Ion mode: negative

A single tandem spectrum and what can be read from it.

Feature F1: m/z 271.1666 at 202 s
**minor (≤ 15 %)** 227.1766 [C12H23N2O2-]; 211.1341 [C12H19O3-]
**major (> 15 %)** 271.1665 [C13H23N2O4- (precursor)]; 243.0554; 185.1662 [C10H21N2O-]; 130.0876 [C6H12NO2-]; 116.0720 [C5H10NO2-]
Result: C13H23N2O4-; most likely C13H24N2O4 as [M-H]-. No structure assigned. Class: Carboxylic acids and derivatives.
Ranked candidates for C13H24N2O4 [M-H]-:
  CC(=O)NC(C(=O)NC(CC(C)C)C(=O)O)C(C)C, p=0.10
  CC(=O)NC(CC(C)C)C(=O)NC(C(=O)O)C(C)C, p=0.07
  none of these, p=0.83
